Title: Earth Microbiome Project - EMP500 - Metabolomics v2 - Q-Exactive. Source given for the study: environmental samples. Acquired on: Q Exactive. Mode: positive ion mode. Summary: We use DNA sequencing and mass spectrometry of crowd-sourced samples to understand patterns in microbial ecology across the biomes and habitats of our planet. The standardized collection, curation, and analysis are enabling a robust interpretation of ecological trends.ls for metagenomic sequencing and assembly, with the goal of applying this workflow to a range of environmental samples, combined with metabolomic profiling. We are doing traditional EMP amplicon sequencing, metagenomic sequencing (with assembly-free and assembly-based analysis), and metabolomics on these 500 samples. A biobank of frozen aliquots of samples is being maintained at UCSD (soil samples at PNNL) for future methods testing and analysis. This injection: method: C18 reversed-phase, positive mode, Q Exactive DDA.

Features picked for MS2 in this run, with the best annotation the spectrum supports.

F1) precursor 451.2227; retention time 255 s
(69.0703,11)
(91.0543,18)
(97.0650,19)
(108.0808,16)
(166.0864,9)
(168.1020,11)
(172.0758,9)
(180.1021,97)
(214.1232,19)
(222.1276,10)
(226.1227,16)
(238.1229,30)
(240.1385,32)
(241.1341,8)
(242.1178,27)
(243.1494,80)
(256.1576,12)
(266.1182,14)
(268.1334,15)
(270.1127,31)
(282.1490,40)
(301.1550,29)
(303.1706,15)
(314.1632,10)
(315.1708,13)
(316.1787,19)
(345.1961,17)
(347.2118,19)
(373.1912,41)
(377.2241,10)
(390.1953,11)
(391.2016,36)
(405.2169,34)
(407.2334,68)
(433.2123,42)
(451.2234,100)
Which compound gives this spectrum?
Composition C26H31N2O5+; not identified further.
Peaks: 451.2234 = precursor; 433.2123 = C26H29N2O4+ (H2O lost); 407.2334 = C25H31N2O3+ (CO2 lost); 405.2169 = C25H29N2O3+ (CH2O2 lost); 391.2016 = C24H27N2O3+ (C2H4O2 lost); 390.1953 = C24H26N2O3+•; 373.1912 = C24H25N2O2+ (C2H6O3 lost); 347.2118 = C23H27N2O+ (C3H4O4 lost); 345.1961 = C23H25N2O+ (C3H6O4 lost); 316.1787 = C18H24N2O3+•; 315.1708 = C18H23N2O3+ (C8H8O2 lost); 314.1632 = C18H22N2O3+•; 303.1706 = C17H23N2O3+ (C9H8O2 lost); 301.1550 = C17H21N2O3+ (C9H10O2 lost); 282.1490 = C18H20NO2+ (C8H11NO3 lost); 270.1127 = C16H16NO3+ (C10H15NO2 lost); 268.1334 = C17H18NO2+ (C9H13NO3 lost); 266.1182 = C17H16NO2+ (C9H15NO3 lost); 256.1576 = C16H20N2O+•; 243.1494 = C15H19N2O+; 242.1178 = C15H16NO2+; 241.1341 = C15H17N2O+; 240.1385 = C16H18NO+; 238.1229 = C16H16NO+; 226.1227 = C15H16NO+; 222.1276 = C16H16N+; 214.1232 = C14H16NO+; 180.1021 = C10H14NO2+; 172.0758 = C11H10NO+; 168.1020 = C9H14NO2+; 166.0864 = C9H12NO2+; 108.0808 = C7H10N+; 97.0650 = C6H9O+; 91.0543 = C7H7+; 69.0703 = C5H9+

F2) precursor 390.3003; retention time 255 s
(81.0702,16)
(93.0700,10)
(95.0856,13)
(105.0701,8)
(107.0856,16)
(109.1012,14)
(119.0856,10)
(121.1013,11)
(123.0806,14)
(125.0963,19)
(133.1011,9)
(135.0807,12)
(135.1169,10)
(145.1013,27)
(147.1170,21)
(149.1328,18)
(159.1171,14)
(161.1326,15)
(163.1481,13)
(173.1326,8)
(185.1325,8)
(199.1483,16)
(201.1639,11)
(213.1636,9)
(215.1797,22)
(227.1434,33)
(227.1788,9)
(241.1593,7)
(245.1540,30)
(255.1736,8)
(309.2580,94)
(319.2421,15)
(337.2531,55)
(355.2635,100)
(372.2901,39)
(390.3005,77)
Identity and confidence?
Composition C24H40NO3+; not identified further. Class: Steroids and steroid derivatives.
Peaks: 390.3005 = precursor; 372.2901 = C24H38NO2+ (H2O lost); 355.2635 = C24H35O2+ (H2O + NH3 lost); 337.2531 = C24H33O+ (2 H2O + NH3 lost); 319.2421 = C24H31+ (H9NO3 lost); 309.2580 = C23H33+ (CH7NO3 lost); 245.1540 = C16H21O2+ (C8H19NO lost); 227.1788 = C17H23+ (C7H17NO3 lost); 215.1797 = C16H23+ (C8H17NO3 lost); 213.1636 = C16H21+ (C8H19NO3 lost); 201.1639 = C15H21+ (C9H19NO3 lost); 199.1483 = C15H19+ (C9H21NO3 lost); 185.1325 = C14H17+; 173.1326 = C13H17+; 163.1481 = C12H19+; 161.1326 = C12H17+; 159.1171 = C12H15+; 149.1328 = C11H17+; 147.1170 = C11H15+; 145.1013 = C11H13+; 135.1169 = C10H15+; 135.0807 = C9H11O+; 133.1011 = C10H13+; 125.0963 = C8H13O+; 123.0806 = C8H11O+; 119.0856 = C9H11+; 109.1012 = C8H13+; 107.0856 = C8H11+; 105.0701 = C8H9+; 95.0856 = C7H11+; 93.0700 = C7H9+; 81.0702 = C6H9+

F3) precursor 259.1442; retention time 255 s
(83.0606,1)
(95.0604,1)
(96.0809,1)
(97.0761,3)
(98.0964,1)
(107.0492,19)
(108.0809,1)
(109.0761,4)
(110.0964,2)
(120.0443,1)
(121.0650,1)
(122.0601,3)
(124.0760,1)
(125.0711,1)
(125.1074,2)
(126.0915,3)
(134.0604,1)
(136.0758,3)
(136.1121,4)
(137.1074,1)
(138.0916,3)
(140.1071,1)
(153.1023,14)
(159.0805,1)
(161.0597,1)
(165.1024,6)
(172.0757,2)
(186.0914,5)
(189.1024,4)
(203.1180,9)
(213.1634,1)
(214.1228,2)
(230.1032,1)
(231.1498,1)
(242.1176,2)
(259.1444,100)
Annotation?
Ion C15H19N2O2+, likely [M+H]+ of C15H18N2O2; structure open.
Peaks: 259.1444 = precursor; 242.1176 = C15H16NO2+ (NH3 lost); 214.1228 = C14H16NO+ (CH3NO lost); 203.1180 = C12H15N2O+ (C3H4O lost); 189.1024 = C11H13N2O+ (C4H6O lost); 186.0914 = C12H12NO+ (C3H7NO lost); 172.0757 = C11H10NO+ (C4H9NO lost); 165.1024 = C9H13N2O+ (C6H6O lost); 161.0597 = C10H9O2+ (C5H10N2 lost); 159.0805 = C11H11O+ (C4H8N2O lost); 153.1023 = C8H13N2O+ (C7H6O lost); 140.1071 = C8H14NO+ (C7H5NO lost); 138.0916 = C8H12NO+ (C7H7NO lost); 137.1074 = C8H13N2+ (C7H6O2 lost); 136.1121 = C9H14N+ (C6H5NO2 lost); 136.0758 = C8H10NO+ (C7H9NO lost); 126.0915 = C7H12NO+ (C8H7NO lost); 125.1074 = C7H13N2+ (C8H6O2 lost); 125.0711 = C6H9N2O+ (C9H10O lost); 124.0760 = C7H10NO+ (C8H9NO lost); 122.0601 = C7H8NO+ (C8H11NO lost); 110.0964 = C7H12N+ (C8H7NO2 lost); 109.0761 = C6H9N2+ (C9H10O2 lost); 108.0809 = C7H10N+ (C8H9NO2 lost); 107.0492 = C7H7O+ (C8H12N2O lost); 98.0964 = C6H12N+ (C9H7NO2 lost); 97.0761 = C5H9N2+ (C10H10O2 lost); 96.0809 = C6H10N+ (C9H9NO2 lost); 95.0604 = C5H7N2+ (C10H12O2 lost); 83.0606 = C4H7N2+ (C11H12O2 lost)

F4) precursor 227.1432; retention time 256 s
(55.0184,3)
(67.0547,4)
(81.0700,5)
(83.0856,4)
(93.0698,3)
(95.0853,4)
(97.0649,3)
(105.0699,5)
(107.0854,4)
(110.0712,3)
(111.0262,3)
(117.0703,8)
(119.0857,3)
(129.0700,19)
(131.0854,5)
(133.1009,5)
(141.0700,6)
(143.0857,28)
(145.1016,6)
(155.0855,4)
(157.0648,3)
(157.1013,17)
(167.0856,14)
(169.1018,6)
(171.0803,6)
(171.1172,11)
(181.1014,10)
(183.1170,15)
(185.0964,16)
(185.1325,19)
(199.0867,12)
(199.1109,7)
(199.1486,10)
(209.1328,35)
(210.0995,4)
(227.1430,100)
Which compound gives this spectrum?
Composition C16H19O+; not identified further. Possibly an in-source product of F2.
Peaks: 227.1430 = precursor; 209.1328 = C16H17+ (H2O lost); 199.1486 = C15H19+ (CO lost); 199.1109 = C14H15O+ (C2H4 lost); 185.1325 = C14H17+ (C2H2O lost); 185.0964 = C13H13O+ (C3H6 lost); 183.1170 = C14H15+ (C2H4O lost); 181.1014 = C14H13+ (C2H6O lost); 171.1172 = C13H15+ (C3H4O lost); 171.0803 = C12H11O+ (C4H8 lost); 169.1018 = C13H13+ (C3H6O lost); 167.0856 = C13H11+ (C3H8O lost); 157.1013 = C12H13+ (C4H6O lost); 157.0648 = C11H9O+ (C5H10 lost); 155.0855 = C12H11+ (C4H8O lost); 145.1016 = C11H13+ (C5H6O lost); 143.0857 = C11H11+ (C5H8O lost); 141.0700 = C11H9+ (C5H10O lost); 133.1009 = C10H13+ (C6H6O lost); 131.0854 = C10H11+ (C6H8O lost); 129.0700 = C10H9+ (C6H10O lost); 119.0857 = C9H11+ (C7H8O lost); 117.0703 = C9H9+ (C7H10O lost); 107.0854 = C8H11+ (C8H8O lost); 105.0699 = C8H9+ (C8H10O lost); 97.0649 = C6H9O+ (C10H10 lost); 95.0853 = C7H11+ (C9H8O lost); 93.0698 = C7H9+ (C9H10O lost); 83.0856 = C6H11+ (C10H8O lost); 81.0700 = C6H9+ (C10H10O lost); 67.0547 = C5H7+ (C11H12O lost); 55.0184 = C3H3O+ (C13H16 lost)

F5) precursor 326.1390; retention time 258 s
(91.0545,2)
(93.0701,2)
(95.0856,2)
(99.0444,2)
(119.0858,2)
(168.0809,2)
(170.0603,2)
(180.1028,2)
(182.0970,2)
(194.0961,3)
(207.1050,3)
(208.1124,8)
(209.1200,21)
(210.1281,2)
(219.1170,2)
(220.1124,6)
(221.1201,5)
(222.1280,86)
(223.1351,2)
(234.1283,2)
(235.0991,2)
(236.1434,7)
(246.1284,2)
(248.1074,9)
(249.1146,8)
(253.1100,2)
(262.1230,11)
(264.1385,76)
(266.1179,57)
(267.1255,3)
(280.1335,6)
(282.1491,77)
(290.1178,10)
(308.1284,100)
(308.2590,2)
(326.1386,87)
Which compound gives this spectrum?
Ion C19H20NO4+, likely [M+H]+ of C19H19NO4; structure open.
Peaks: 326.1386 = precursor; 308.1284 = C19H18NO3+ (H2O lost); 290.1178 = C19H16NO2+ (2 H2O lost); 282.1491 = C18H20NO2+ (CO2 lost); 280.1335 = C18H18NO2+ (CH2O2 lost); 266.1179 = C17H16NO2+ (C2H4O2 lost); 264.1385 = C18H18NO+ (CH2O3 lost); 262.1230 = C18H16NO+ (CH2O2 + H2O lost); 248.1074 = C17H14NO+ (C2H6O3 lost); 236.1434 = C17H18N+ (C2H2O4 lost); 222.1280 = C16H16N+ (C3H4O4 lost); 220.1124 = C16H14N+ (C3H6O4 lost); 209.1200 = C15H15N+•; 208.1124 = C15H14N+ (C4H6O4 lost)

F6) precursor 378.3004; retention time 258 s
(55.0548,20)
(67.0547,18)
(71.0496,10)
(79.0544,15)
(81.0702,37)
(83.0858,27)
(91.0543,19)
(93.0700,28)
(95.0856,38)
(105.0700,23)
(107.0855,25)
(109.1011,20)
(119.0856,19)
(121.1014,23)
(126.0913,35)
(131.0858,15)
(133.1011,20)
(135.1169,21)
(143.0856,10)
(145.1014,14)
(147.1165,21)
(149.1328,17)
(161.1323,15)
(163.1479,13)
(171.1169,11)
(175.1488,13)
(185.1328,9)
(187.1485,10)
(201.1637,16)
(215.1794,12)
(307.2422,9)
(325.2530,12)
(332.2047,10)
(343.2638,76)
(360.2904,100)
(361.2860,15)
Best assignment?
Composition C23H40NO3+; not identified further. Class: Steroids and steroid derivatives.
Peaks: 360.2904 = C23H38NO2+ (H2O lost); 343.2638 = C23H35O2+ (H2O + NH3 lost); 325.2530 = C23H33O+ (2 H2O + NH3 lost); 307.2422 = C23H31+ (H9NO3 lost); 215.1794 = C16H23+ (C7H17NO3 lost); 201.1637 = C15H21+ (C8H19NO3 lost); 187.1485 = C14H19+ (C9H21NO3 lost); 185.1328 = C14H17+ (C9H23NO3 lost); 175.1488 = C13H19+; 171.1169 = C13H15+; 163.1479 = C12H19+; 161.1323 = C12H17+; 149.1328 = C11H17+; 147.1165 = C11H15+; 145.1014 = C11H13+; 143.0856 = C11H11+; 135.1169 = C10H15+; 133.1011 = C10H13+; 131.0858 = C10H11+; 126.0913 = C7H12NO+; 119.0856 = C9H11+; 109.1011 = C8H13+; 107.0855 = C8H11+; 105.0700 = C8H9+; 95.0856 = C7H11+; 93.0700 = C7H9+; 91.0543 = C7H7+; 83.0858 = C6H11+; 81.0702 = C6H9+; 79.0544 = C6H7+; 71.0496 = C4H7O+; 67.0547 = C5H7+; 55.0548 = C4H7+

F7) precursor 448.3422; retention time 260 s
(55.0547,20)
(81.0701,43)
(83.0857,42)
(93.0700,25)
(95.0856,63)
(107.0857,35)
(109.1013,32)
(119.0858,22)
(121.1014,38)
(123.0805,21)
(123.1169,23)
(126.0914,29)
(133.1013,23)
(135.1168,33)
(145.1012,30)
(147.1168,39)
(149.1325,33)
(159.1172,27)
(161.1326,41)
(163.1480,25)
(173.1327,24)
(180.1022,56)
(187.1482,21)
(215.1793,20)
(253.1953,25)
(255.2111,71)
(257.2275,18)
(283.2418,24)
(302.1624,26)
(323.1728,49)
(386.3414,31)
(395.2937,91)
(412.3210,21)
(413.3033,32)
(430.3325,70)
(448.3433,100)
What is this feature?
Composition C27H46NO4+; not identified further. Class: Steroids and steroid derivatives.
Peaks: 448.3433 = precursor; 430.3325 = C27H44NO3+ (H2O lost); 412.3210 = C27H42NO2+ (2 H2O lost); 395.2937 = C27H39O2+ (2 H2O + NH3 lost); 386.3414 = C26H44NO+ (CH2O3 lost); 283.2418 = C21H31+ (C6H15NO4 lost); 257.2275 = C19H29+ (C8H17NO4 lost); 255.2111 = C19H27+ (C8H19NO4 lost); 215.1793 = C16H23+; 187.1482 = C14H19+; 180.1022 = C10H14NO2+; 173.1327 = C13H17+; 163.1480 = C12H19+; 161.1326 = C12H17+; 159.1172 = C12H15+; 149.1325 = C11H17+; 147.1168 = C11H15+; 145.1012 = C11H13+; 135.1168 = C10H15+; 133.1013 = C10H13+; 123.1169 = C9H15+; 123.0805 = C8H11O+; 119.0858 = C9H11+; 109.1013 = C8H13+; 107.0857 = C8H11+; 95.0856 = C7H11+; 93.0700 = C7H9+; 83.0857 = C6H11+; 81.0701 = C6H9+; 55.0547 = C4H7+

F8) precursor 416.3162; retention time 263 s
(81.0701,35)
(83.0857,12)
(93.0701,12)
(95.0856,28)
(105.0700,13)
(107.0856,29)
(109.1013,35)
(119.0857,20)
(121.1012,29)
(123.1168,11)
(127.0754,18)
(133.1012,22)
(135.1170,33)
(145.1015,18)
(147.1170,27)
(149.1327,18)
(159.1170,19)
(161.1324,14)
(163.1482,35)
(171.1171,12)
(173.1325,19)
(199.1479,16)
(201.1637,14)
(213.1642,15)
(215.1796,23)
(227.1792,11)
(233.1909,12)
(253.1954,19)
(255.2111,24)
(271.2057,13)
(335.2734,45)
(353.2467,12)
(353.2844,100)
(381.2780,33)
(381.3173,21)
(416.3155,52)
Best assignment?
Composition C26H42NO3+; not identified further.
Peaks: 416.3155 = precursor; 381.2780 = C26H37O2+ (H2O + NH3 lost); 353.2844 = C25H37O+ (CH5NO2 lost); 353.2467 = C24H33O2+ (C2H9NO lost); 335.2734 = C25H35+ (CH7NO3 lost); 271.2057 = C19H27O+ (C7H15NO2 lost); 255.2111 = C19H27+ (C7H15NO3 lost); 253.1954 = C19H25+ (C7H17NO3 lost); 233.1909 = C16H25O+ (C10H17NO2 lost); 227.1792 = C17H23+ (C9H19NO3 lost); 215.1796 = C16H23+; 213.1642 = C16H21+; 201.1637 = C15H21+; 199.1479 = C15H19+; 173.1325 = C13H17+; 171.1171 = C13H15+; 163.1482 = C12H19+; 161.1324 = C12H17+; 159.1170 = C12H15+; 149.1327 = C11H17+; 147.1170 = C11H15+; 145.1015 = C11H13+; 135.1170 = C10H15+; 133.1012 = C10H13+; 127.0754 = C7H11O2+; 123.1168 = C9H15+; 119.0857 = C9H11+; 109.1013 = C8H13+; 107.0856 = C8H11+; 105.0700 = C8H9+; 95.0856 = C7H11+; 93.0701 = C7H9+; 83.0857 = C6H11+; 81.0701 = C6H9+

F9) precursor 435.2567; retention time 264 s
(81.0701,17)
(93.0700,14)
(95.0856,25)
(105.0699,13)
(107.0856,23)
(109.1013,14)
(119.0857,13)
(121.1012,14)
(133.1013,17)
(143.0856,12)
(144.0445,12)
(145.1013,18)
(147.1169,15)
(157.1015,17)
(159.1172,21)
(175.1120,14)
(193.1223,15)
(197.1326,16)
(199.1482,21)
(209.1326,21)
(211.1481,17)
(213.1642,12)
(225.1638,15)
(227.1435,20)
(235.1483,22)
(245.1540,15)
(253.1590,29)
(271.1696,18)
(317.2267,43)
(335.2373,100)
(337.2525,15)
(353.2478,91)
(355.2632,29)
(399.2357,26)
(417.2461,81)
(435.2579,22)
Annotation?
Ion formula probably C25H39O4S+.
Peaks: 435.2579 = precursor; 417.2461 = C25H37O3S+ (H2O lost); 399.2357 = C25H35O2S+ (2 H2O lost); 355.2632 = C24H35O2+ (CH4O2S lost); 353.2478 = C24H33O2+ (CH6O2S lost); 337.2525 = C24H33O+ (CH6O3S lost); 335.2373 = C24H31O+ (CH8O3S lost); 317.2267 = C24H29+ (CH10O4S lost); 271.1696 = C18H23O2+ (C7H16O2S lost); 253.1590 = C18H21O+ (C7H18O3S lost); 245.1540 = C16H21O2+ (C9H18O2S lost); 235.1483 = C18H19+; 227.1435 = C16H19O+; 225.1638 = C17H21+; 213.1642 = C16H21+; 211.1481 = C16H19+; 209.1326 = C16H17+; 199.1482 = C15H19+; 197.1326 = C15H17+; 193.1223 = C12H17O2+; 175.1120 = C12H15O+; 159.1172 = C12H15+; 157.1015 = C12H13+; 147.1169 = C11H15+; 145.1013 = C11H13+; 143.0856 = C11H11+; 133.1013 = C10H13+; 119.0857 = C9H11+; 109.1013 = C8H13+; 107.0856 = C8H11+; 105.0699 = C8H9+; 95.0856 = C7H11+; 93.0700 = C7H9+; 81.0701 = C6H9+

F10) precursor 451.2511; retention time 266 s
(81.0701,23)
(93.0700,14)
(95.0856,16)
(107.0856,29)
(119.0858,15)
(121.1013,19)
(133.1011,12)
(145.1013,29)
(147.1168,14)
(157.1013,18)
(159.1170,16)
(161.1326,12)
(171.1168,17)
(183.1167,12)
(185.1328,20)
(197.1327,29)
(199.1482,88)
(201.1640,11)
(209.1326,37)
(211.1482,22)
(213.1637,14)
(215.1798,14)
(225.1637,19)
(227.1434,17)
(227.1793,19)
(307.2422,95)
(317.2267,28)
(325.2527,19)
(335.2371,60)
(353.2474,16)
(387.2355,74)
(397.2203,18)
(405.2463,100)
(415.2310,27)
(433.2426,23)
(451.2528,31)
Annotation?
Formula only (level 4): ion C25H39O5S+; adduct uncertain.
Peaks: 451.2528 = precursor; 415.2310 = C25H35O3S+ (2 H2O lost); 405.2463 = C24H37O3S+ (CH2O2 lost); 397.2203 = C25H33O2S+ (3 H2O lost); 387.2355 = C24H35O2S+ (CH2O2 + H2O lost); 353.2474 = C24H33O2+ (CH6O3S lost); 335.2371 = C24H31O+ (CH8O4S lost); 325.2527 = C23H33O+ (C2H6O4S lost); 317.2267 = C24H29+ (CH10O5S lost); 307.2422 = C23H31+ (C2H8O5S lost); 227.1793 = C17H23+; 227.1434 = C16H19O+; 225.1637 = C17H21+; 215.1798 = C16H23+; 213.1637 = C16H21+; 211.1482 = C16H19+; 209.1326 = C16H17+; 201.1640 = C15H21+; 199.1482 = C15H19+; 197.1327 = C15H17+; 185.1328 = C14H17+; 183.1167 = C14H15+; 171.1168 = C13H15+; 161.1326 = C12H17+; 159.1170 = C12H15+; 157.1013 = C12H13+; 147.1168 = C11H15+; 145.1013 = C11H13+; 133.1011 = C10H13+; 119.0858 = C9H11+; 107.0856 = C8H11+; 95.0856 = C7H11+; 93.0700 = C7H9+; 81.0701 = C6H9+

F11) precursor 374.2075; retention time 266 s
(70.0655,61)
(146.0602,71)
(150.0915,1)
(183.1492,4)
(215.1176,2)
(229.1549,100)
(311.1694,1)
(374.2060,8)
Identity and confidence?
Level 4: C20H27N3O4 | [M+H]+.
Peaks: 374.2060 = precursor; 229.1549 = C11H21N2O3+ (C9H7NO lost); 146.0602 = C9H8NO+; 70.0655 = C4H8N+

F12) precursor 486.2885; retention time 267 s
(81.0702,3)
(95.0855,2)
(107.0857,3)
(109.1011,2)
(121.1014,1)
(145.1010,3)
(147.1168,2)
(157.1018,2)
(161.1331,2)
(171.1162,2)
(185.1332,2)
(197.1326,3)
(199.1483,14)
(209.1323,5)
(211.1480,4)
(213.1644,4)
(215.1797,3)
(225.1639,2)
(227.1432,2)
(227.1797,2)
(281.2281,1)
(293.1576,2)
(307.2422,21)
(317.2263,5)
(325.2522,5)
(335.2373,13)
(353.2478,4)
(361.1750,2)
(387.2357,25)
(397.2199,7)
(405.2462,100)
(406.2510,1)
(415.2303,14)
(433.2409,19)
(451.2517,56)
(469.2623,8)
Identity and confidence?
Composition C25H44NO6S+; not identified further. Class: Steroids and steroid derivatives.
Peaks: 469.2623 = C25H41O6S+ (NH3 lost); 451.2517 = C25H39O5S+ (H2O + NH3 lost); 433.2409 = C25H37O4S+ (2 H2O + NH3 lost); 415.2303 = C25H35O3S+ (H9NO3 lost); 405.2462 = C24H37O3S+ (CH7NO3 lost); 397.2199 = C25H33O2S+ (H11NO4 lost); 387.2357 = C24H35O2S+ (CH9NO4 lost); 353.2478 = C24H33O2+ (CH11NO4S lost); 335.2373 = C24H31O+ (CH13NO5S lost); 325.2522 = C23H33O+ (C2H11NO5S lost); 317.2263 = C24H29+ (CH15NO6S lost); 307.2422 = C23H31+ (C2H13NO6S lost); 211.1480 = C16H19+; 209.1323 = C16H17+; 199.1483 = C15H19+

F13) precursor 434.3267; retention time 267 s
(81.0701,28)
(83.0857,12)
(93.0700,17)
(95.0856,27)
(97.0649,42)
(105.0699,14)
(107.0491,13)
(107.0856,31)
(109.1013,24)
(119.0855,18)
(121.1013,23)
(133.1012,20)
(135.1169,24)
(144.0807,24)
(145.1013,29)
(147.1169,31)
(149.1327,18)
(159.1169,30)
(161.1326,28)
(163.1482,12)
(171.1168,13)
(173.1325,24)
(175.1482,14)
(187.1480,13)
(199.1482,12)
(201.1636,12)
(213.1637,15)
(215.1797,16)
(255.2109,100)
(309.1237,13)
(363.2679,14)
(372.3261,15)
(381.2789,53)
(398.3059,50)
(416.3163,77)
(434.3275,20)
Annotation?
Composition C26H44NO4+; not identified further. Class: Steroids and steroid derivatives.
Peaks: 434.3275 = precursor; 416.3163 = C26H42NO3+ (H2O lost); 398.3059 = C26H40NO2+ (2 H2O lost); 381.2789 = C26H37O2+ (2 H2O + NH3 lost); 372.3261 = C25H42NO+ (CH2O3 lost); 363.2679 = C26H35O+ (H9NO3 lost); 255.2109 = C19H27+ (C7H17NO4 lost); 215.1797 = C16H23+; 213.1637 = C16H21+; 201.1636 = C15H21+; 199.1482 = C15H19+; 187.1480 = C14H19+; 175.1482 = C13H19+; 173.1325 = C13H17+; 171.1168 = C13H15+; 163.1482 = C12H19+; 161.1326 = C12H17+; 159.1169 = C12H15+; 149.1327 = C11H17+; 147.1169 = C11H15+; 145.1013 = C11H13+; 144.0807 = C10H10N+; 135.1169 = C10H15+; 133.1012 = C10H13+; 119.0855 = C9H11+; 109.1013 = C8H13+; 107.0856 = C8H11+; 107.0491 = C7H7O+; 105.0699 = C8H9+; 97.0649 = C6H9O+; 95.0856 = C7H11+; 93.0700 = C7H9+; 83.0857 = C6H11+; 81.0701 = C6H9+

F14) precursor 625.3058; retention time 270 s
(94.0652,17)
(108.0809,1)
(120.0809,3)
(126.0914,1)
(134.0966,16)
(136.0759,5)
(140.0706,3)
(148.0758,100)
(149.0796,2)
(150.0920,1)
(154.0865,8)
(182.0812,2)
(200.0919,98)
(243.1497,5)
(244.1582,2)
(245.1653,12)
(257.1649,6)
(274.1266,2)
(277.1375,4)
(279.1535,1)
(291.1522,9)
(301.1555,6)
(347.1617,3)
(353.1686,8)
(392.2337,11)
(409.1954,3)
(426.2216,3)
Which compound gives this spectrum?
Ion C33H45N4O6S+, likely [M+H]+ of C33H44N4O6S; structure open.
Peaks: 392.2337 = C24H30N3O2+; 353.1686 = C21H25N2OS+; 301.1555 = C17H21N2O3+; 291.1522 = C16H23N2OS+; 257.1649 = C16H21N2O+; 245.1653 = C15H21N2O+; 243.1497 = C15H19N2O+; 200.0919 = C9H14NO4+; 154.0865 = C8H12NO2+; 148.0758 = C9H10NO+; 136.0759 = C8H10NO+; 134.0966 = C9H12N+; 94.0652 = C6H8N+

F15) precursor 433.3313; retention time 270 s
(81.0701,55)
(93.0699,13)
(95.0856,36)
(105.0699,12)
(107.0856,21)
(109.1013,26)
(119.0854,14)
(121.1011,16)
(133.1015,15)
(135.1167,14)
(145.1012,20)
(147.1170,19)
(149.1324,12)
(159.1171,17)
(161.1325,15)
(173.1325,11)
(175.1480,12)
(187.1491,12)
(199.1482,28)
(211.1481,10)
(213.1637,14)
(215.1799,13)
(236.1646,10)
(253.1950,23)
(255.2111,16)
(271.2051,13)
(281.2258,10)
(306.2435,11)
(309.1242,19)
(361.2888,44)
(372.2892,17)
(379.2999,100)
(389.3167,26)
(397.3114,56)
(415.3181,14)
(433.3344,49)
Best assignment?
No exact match. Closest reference: 3a,7k-chenodeoxy-cholic-acid, CC(CCC(=O)O)C1CCC2C3C(=O)CC4CC(O)CCC4(C)C3CCC12C ([M+H]+ 391.2843), shifted by +42.0470 (+C3H6). Likely C27H44O4, observed as [M+H]+. Treat the relationship as a lead only.
Peaks: 433.3344 = precursor; 397.3114 = C27H41O2+ (2 H2O lost); 379.2999 = C27H39O+ (3 H2O lost); 361.2888 = C27H37+ (H8O4 lost); 271.2051 = C19H27O+ (C8H18O3 lost); 255.2111 = C19H27+ (C8H18O4 lost); 215.1799 = C16H23+; 213.1637 = C16H21+; 211.1481 = C16H19+; 199.1482 = C15H19+; 187.1491 = C14H19+; 175.1480 = C13H19+; 173.1325 = C13H17+; 161.1325 = C12H17+; 159.1171 = C12H15+; 149.1324 = C11H17+; 147.1170 = C11H15+; 145.1012 = C11H13+; 135.1167 = C10H15+; 133.1015 = C10H13+; 119.0854 = C9H11+; 109.1013 = C8H13+; 107.0856 = C8H11+; 105.0699 = C8H9+; 95.0856 = C7H11+; 93.0699 = C7H9+; 81.0701 = C6H9+

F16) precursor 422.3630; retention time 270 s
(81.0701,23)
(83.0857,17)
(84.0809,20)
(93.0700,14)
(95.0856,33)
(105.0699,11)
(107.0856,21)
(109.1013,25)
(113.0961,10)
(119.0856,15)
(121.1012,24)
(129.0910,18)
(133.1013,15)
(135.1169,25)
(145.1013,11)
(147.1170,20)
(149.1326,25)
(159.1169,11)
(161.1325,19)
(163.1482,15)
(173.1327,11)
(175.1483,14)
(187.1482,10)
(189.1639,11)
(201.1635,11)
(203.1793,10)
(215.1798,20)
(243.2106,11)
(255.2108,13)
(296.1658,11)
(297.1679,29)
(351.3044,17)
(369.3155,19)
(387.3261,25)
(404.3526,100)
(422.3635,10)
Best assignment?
Composition C26H48NO3+; not identified further. Class: Steroids and steroid derivatives.
Peaks: 422.3635 = precursor; 404.3526 = C26H46NO2+ (H2O lost); 387.3261 = C26H43O2+ (H2O + NH3 lost); 369.3155 = C26H41O+ (2 H2O + NH3 lost); 351.3044 = C26H39+ (H9NO3 lost); 215.1798 = C16H23+; 203.1793 = C15H23+; 201.1635 = C15H21+; 189.1639 = C14H21+; 187.1482 = C14H19+; 175.1483 = C13H19+; 173.1327 = C13H17+; 163.1482 = C12H19+; 161.1325 = C12H17+; 159.1169 = C12H15+; 149.1326 = C11H17+; 147.1170 = C11H15+; 145.1013 = C11H13+; 135.1169 = C10H15+; 133.1013 = C10H13+; 129.0910 = C7H13O2+; 119.0856 = C9H11+; 113.0961 = C7H13O+; 109.1013 = C8H13+; 107.0856 = C8H11+; 105.0699 = C8H9+; 95.0856 = C7H11+; 93.0700 = C7H9+; 84.0809 = C5H10N+; 83.0857 = C6H11+; 81.0701 = C6H9+

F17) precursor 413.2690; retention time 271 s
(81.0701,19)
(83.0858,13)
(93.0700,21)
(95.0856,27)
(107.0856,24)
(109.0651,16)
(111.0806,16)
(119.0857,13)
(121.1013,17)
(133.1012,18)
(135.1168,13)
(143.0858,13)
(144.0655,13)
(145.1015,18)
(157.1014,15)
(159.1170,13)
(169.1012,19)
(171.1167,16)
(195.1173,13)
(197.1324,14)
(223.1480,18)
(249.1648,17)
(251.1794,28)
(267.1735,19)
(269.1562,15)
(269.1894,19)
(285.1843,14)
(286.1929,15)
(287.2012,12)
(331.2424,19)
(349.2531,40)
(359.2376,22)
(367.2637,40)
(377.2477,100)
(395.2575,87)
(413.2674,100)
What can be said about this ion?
Composition C26H37O4+; not identified further.
Peaks: 413.2674 = precursor; 395.2575 = C26H35O3+ (H2O lost); 377.2477 = C26H33O2+ (2 H2O lost); 367.2637 = C25H35O2+ (CH2O2 lost); 359.2376 = C26H31O+ (3 H2O lost); 349.2531 = C25H33O+ (CH2O2 + H2O lost); 331.2424 = C25H31+ (CH6O4 lost); 287.2012 = C19H27O2+ (C7H10O2 lost); 286.1929 = C19H26O2+•; 285.1843 = C19H25O2+ (C7H12O2 lost); 269.1894 = C19H25O+ (C7H12O3 lost); 267.1735 = C19H23O+ (C7H14O3 lost); 251.1794 = C19H23+ (C7H14O4 lost); 249.1648 = C19H21+ (C7H16O4 lost); 223.1480 = C17H19+ (C9H18O4 lost); 197.1324 = C15H17+; 195.1173 = C15H15+; 171.1167 = C13H15+; 169.1012 = C13H13+; 159.1170 = C12H15+; 157.1014 = C12H13+; 145.1015 = C11H13+; 143.0858 = C11H11+; 135.1168 = C10H15+; 133.1012 = C10H13+; 119.0857 = C9H11+; 111.0806 = C7H11O+; 109.0651 = C7H9O+; 107.0856 = C8H11+; 95.0856 = C7H11+; 93.0700 = C7H9+; 83.0858 = C6H11+; 81.0701 = C6H9+

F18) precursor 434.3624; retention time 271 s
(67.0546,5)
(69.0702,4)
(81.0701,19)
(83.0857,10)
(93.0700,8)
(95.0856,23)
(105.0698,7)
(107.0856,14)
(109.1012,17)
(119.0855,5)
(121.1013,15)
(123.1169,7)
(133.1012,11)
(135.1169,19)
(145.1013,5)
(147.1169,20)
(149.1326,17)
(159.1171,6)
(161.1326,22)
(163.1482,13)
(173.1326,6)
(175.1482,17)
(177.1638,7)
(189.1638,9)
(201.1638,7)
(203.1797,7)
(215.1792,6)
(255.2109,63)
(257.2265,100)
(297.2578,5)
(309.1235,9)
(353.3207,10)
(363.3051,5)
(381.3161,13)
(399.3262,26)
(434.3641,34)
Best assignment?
Composition C27H48NO3+; not identified further. Class: Steroids and steroid derivatives.
Peaks: 434.3641 = precursor; 399.3262 = C27H43O2+ (H2O + NH3 lost); 381.3161 = C27H41O+ (2 H2O + NH3 lost); 363.3051 = C27H39+ (H9NO3 lost); 353.3207 = C26H41+ (CH7NO3 lost); 257.2265 = C19H29+ (C8H19NO3 lost); 215.1792 = C16H23+; 203.1797 = C15H23+; 201.1638 = C15H21+; 189.1638 = C14H21+; 177.1638 = C13H21+; 175.1482 = C13H19+; 173.1326 = C13H17+; 163.1482 = C12H19+; 161.1326 = C12H17+; 159.1171 = C12H15+; 149.1326 = C11H17+; 147.1169 = C11H15+; 145.1013 = C11H13+; 135.1169 = C10H15+; 133.1012 = C10H13+; 123.1169 = C9H15+; 119.0855 = C9H11+; 109.1012 = C8H13+; 107.0856 = C8H11+; 105.0698 = C8H9+; 95.0856 = C7H11+; 93.0700 = C7H9+; 83.0857 = C6H11+; 81.0701 = C6H9+; 69.0702 = C5H9+; 67.0546 = C5H7+
